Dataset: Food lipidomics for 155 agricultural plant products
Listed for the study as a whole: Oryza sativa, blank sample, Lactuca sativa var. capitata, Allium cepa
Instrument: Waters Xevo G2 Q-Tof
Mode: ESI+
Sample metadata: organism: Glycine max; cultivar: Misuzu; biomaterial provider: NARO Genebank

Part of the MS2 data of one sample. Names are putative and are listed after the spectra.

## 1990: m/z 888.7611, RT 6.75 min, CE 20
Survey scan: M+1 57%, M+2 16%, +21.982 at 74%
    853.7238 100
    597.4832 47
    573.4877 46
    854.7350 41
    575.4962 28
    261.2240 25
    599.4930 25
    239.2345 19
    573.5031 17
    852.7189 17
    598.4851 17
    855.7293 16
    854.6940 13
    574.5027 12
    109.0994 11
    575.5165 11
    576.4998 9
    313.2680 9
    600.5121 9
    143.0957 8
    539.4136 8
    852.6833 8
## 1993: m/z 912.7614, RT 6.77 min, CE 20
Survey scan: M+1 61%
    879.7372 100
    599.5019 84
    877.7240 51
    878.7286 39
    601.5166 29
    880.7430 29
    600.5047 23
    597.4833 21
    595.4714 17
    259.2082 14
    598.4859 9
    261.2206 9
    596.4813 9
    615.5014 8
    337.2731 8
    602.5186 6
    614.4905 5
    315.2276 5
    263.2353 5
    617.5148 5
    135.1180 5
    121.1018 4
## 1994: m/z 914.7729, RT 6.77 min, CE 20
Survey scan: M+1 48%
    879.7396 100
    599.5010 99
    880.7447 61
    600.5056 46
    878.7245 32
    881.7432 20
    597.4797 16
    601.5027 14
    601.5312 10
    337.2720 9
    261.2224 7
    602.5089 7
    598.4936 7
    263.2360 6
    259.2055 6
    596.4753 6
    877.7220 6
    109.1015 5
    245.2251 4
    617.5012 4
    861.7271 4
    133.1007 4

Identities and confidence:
1990 (888.7611): The ion is C55H102NO7+. Class: Glycerolipids.
Assigned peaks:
853.7238 = C55H97O6+ loss of H2O + NH3
574.5027 = C33H68NO6+
573.4877 = C37H65O4+
1993 (912.7614): The ion is C57H102NO7+.
Assigned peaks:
878.7286 = C56H96NO6+ loss of CH6O
877.7240 = C57H97O6+ loss of H2O + NH3
617.5148 = C39H69O5+
615.5014 = C39H67O5+
601.5166 = C39H69O4+
599.5019 = C39H67O4+
595.4714 = C39H63O4+
337.2731 = C21H37O3+
261.2206 = C18H29O+
259.2082 = C18H27O+
135.1180 = C10H15+
121.1018 = C9H13+
1994 (914.7729): The ion is C57H104NO7+.
Assigned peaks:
880.7447 = C56H98NO6+ loss of CH6O
879.7396 = C57H99O6+ loss of H2O + NH3
599.5010 = C39H67O4+
337.2720 = C21H37O3+
263.2360 = C18H31O+
261.2224 = C18H29O+
259.2055 = C18H27O+
245.2251 = C18H29+
109.1015 = C8H13+
